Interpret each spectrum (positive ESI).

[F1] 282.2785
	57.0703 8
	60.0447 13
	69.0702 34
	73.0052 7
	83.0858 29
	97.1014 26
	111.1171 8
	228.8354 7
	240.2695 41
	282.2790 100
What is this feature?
The ion is C18H36NO+. Confidence 1.00. Retention time: 837 s.
Fragment ions: 282.2790 C18H36NO+ precursor; 240.2695 C16H34N+ (C2H2O lost); 111.1171 C8H15+; 97.1014 C7H13+; 83.0858 C6H11+; 69.0702 C5H9+; 60.0447 C2H6NO+; 57.0703 C4H9+
Chance of each structure: N-[(E)-hexadec-2-enyl]acetamide, CCCCCCCCCCCCCC=CCNC(C)=O as [M+H]+ 41%; N-[(2S,3R)-3-hydroxyhexadecan-2-yl]acetamide, CCCCCCCCCCCCCC(O)C(C)NC(C)=O as [M+H-H2O]+ 8%; something else 51%

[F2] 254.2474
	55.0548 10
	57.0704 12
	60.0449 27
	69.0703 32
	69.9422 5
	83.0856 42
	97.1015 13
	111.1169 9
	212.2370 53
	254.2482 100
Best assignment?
The ion is C16H32NO+. Confidence 1.00. Retention time: 839 s.
Fragment ions: 254.2482 C16H32NO+ precursor; 212.2370 C14H30N+ (C2H2O lost); 111.1169 C8H15+; 97.1015 C7H13+; 83.0856 C6H11+; 69.0703 C5H9+; 60.0449 C2H6NO+; 57.0704 C4H9+; 55.0548 C4H7+

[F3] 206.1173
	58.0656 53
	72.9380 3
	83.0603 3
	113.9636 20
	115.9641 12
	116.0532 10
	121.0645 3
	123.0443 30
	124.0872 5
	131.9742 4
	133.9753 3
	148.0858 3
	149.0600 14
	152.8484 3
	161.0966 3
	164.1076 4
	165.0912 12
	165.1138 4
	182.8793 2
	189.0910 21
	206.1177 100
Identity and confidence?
The ion is C12H16NO2+. Confidence 0.99. Retention time: 839 s.
Fragment ions: 206.1177 C12H16NO2+ precursor; 189.0910 C12H13O2+ (NH3 lost); 165.0912 C10H13O2+ (C2H3N lost); 164.1076 C10H14NO+ (C2H2O lost); 161.0966 C11H13O+ (CH3NO lost); 149.0600 C9H9O2+ (C3H7N lost); 123.0443 C7H7O2+ (C5H9N lost); 121.0645 C8H9O+ (C4H7NO lost); 58.0656 C3H8N+

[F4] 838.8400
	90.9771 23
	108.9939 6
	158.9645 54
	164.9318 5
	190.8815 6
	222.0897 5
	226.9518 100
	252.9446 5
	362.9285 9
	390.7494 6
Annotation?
Unassigned. Retention time: 839 s.

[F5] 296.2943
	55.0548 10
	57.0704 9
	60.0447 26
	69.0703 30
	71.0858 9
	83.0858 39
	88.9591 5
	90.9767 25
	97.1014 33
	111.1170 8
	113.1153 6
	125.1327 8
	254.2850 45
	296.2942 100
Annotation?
The ion is C19H38NO+. Confidence 1.00. Retention time: 840 s.
Fragment ions: 296.2942 C19H38NO+ precursor; 254.2850 C17H36N+ (C2H2O lost); 125.1327 C9H17+; 111.1170 C8H15+; 97.1014 C7H13+; 83.0858 C6H11+; 71.0858 C5H11+; 69.0703 C5H9+; 60.0447 C2H6NO+; 57.0704 C4H9+; 55.0548 C4H7+

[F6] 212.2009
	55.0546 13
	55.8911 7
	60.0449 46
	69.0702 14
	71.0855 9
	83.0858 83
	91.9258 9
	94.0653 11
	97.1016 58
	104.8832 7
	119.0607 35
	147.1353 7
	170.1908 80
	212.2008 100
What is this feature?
The ion is C13H26NO+. Confidence 1.00. Retention time: 841 s.
Fragment ions: 212.2008 C13H26NO+ precursor; 170.1908 C11H24N+ (C2H2O lost); 97.1016 C7H13+; 94.0653 C6H8N+; 83.0858 C6H11+; 71.0855 C5H11+; 69.0702 C5H9+; 60.0449 C2H6NO+; 55.0546 C4H7+

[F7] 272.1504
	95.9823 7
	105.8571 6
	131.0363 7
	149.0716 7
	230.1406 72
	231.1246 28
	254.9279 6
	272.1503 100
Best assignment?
Formula C14H17N5O ([M+H]+), rings plus double bonds: 9. No structure assigned. Retention time: 842 s.
Fragment ions: 272.1503 C14H18N5O+ precursor; 231.1246 C12H15N4O+ (C2H3N lost); 230.1406 C12H16N5+ (C2H2O lost); 149.0716 C8H9N2O+

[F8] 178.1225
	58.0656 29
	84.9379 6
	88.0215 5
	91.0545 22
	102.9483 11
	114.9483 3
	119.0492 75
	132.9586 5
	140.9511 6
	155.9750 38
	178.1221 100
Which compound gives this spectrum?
The ion is C11H16NO+. Confidence 1.00. Retention time: 845 s.
Fragment ions: 178.1221 C11H16NO+ precursor; 119.0492 C8H7O+ (C3H9N lost); 91.0545 C7H7+ (C4H9NO lost); 58.0656 C3H8N+
Chance of each structure for C11H16NO [M]+: trimethyl(phenacyl)azanium, C[N+](C)(C)CC(=O)c1ccccc1 23%; (3-formylphenyl)methyl-trimethylazanium, C[N+](C)(C)Cc1cccc(C=O)c1 18%; (2-formylphenyl)methyl-trimethylazanium, C[N+](C)(C)Cc1ccccc1C=O 17%; (4-formylphenyl)methyl-trimethylazanium, C[N+](C)(C)Cc1ccc(C=O)cc1 4%; something else 38%

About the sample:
Acquired on: Q Exactive
Run type: blank
Method: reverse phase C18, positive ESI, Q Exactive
Project: ABX 3D Mouse Plates 1-16
MassIVE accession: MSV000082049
